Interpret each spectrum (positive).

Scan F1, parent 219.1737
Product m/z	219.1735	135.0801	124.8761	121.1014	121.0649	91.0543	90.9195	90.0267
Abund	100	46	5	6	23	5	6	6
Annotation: Ion formula C15H23O+; adduct and structure open. It comes off at 10.0 min.
Fragment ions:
  219.1735 = precursor
  135.0801 = C9H11O+ (loss of C6H12)
  121.1014 = C9H13+ (loss of C6H10O)
  121.0649 = C8H9O+ (loss of C7H14)
  91.0543 = C7H7+
Structure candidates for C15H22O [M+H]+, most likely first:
  Xanthorrhizol, CC(C)=CCCC(C)c1ccc(C)c(O)c1: 20%
  2-methyl-4-[(2R)-6-methylhept-5-en-2-yl]phenol, CC(C)=CCCC(C)c1ccc(O)c(C)c1: 6%
  4-methyl-2-(6-methylhept-5-en-2-yl)phenol, CC(C)=CCCC(C)c1cc(C)ccc1O: 3%
  none of these: 71%

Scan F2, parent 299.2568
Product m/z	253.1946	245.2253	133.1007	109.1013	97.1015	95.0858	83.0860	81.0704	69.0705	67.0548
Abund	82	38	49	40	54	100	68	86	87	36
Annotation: Ion formula C18H35O3+; adduct and structure open. It comes off at 10.8 min.
Fragment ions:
  245.2253 = C18H29+ (loss of 3 H2O)
  133.1007 = C10H13+
  109.1013 = C8H13+
  97.1015 = C7H13+
  95.0858 = C7H11+
  83.0860 = C6H11+
  81.0704 = C6H9+
  69.0705 = C5H9+
  67.0548 = C5H7+

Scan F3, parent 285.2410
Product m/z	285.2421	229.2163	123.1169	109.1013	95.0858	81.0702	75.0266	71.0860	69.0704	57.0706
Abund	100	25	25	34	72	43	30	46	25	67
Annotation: Ion formula C17H33O3+; adduct and structure open. Likely class: Glycerolipids. It comes off at 10.3 min.
Fragment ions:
  285.2421 = precursor
  229.2163 = C14H29O2+ (loss of C3H4O)
  123.1169 = C9H15+
  109.1013 = C8H13+
  95.0858 = C7H11+
  81.0702 = C6H9+
  71.0860 = C5H11+
  69.0704 = C5H9+
  57.0706 = C4H9+

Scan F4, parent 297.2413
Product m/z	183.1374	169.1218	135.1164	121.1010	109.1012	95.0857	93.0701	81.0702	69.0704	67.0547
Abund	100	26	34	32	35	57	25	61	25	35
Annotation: Ion formula C18H33O3+; adduct and structure open. It comes off at 10.3 min.
Fragment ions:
  183.1374 = C11H19O2+
  169.1218 = C10H17O2+
  135.1164 = C10H15+
  121.1010 = C9H13+
  109.1012 = C8H13+
  95.0857 = C7H11+
  93.0701 = C7H9+
  81.0702 = C6H9+
  69.0704 = C5H9+
  67.0547 = C5H7+

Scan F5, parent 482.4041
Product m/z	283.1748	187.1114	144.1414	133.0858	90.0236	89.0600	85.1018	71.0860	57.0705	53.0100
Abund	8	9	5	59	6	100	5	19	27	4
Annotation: Likely formula C25H52O7 ([M+NH4]+, ion C25H56NO7+). Likely class: Organooxygen compounds. It comes off at 10.3 min.
Fragment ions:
  283.1748 = C12H27O7+
  187.1114 = C13H15O+
  85.1018 = C6H13+
  71.0860 = C5H11+
  57.0705 = C4H9+
Structure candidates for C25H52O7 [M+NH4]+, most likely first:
  CCCCCCCCCCCCCOCCOCCOCCOCCOCCOCCO: 30%
  CC(C)CCCCCCCCCCOCCOCCOCCOCCOCCOCCO: 11%
  none of these: 59%

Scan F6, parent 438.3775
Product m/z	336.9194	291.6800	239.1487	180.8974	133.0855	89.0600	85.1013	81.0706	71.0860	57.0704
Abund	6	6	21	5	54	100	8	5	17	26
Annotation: Likely formula C23H48O6 ([M+NH4]+, ion C23H52NO6+). Likely class: Organooxygen compounds. It comes off at 10.3 min.
Fragment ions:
  239.1487 = C10H23O6+
  85.1013 = C6H13+
  81.0706 = C6H9+
  71.0860 = C5H11+
  57.0704 = C4H9+
Structure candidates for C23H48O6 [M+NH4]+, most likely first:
  2-[2-[2-[2-(2-tridecoxyethoxy)ethoxy]ethoxy]ethoxy]ethanol, CCCCCCCCCCCCCOCCOCCOCCOCCOCCO: 30%
  none of these: 70%

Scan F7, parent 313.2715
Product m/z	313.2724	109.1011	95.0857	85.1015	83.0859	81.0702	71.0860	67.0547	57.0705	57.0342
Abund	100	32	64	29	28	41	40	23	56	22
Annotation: Ion formula C19H37O3+; adduct and structure open. Likely class: Glycerolipids. It comes off at 11.2 min.
Fragment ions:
  313.2724 = precursor
  109.1011 = C8H13+
  95.0857 = C7H11+
  85.1015 = C6H13+
  83.0859 = C6H11+
  81.0702 = C6H9+
  71.0860 = C5H11+
  67.0547 = C5H7+
  57.0705 = C4H9+
  57.0342 = C3H5O+

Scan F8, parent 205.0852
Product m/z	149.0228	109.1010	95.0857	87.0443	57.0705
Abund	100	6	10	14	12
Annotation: Ion formula C12H13O3+; adduct and structure open. It comes off at 10.6 min.
Fragment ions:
  149.0228 = C8H5O3+ (loss of C4H8)
  87.0443 = C4H7O2+
  57.0705 = C4H9+

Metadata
The study covers: Bacteria, Fungi
MS platform: Q Exactive Plus
Preparation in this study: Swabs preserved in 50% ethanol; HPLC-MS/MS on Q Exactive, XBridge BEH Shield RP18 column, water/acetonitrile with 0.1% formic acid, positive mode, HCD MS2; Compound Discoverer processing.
Material: building material coupon swab
Setting: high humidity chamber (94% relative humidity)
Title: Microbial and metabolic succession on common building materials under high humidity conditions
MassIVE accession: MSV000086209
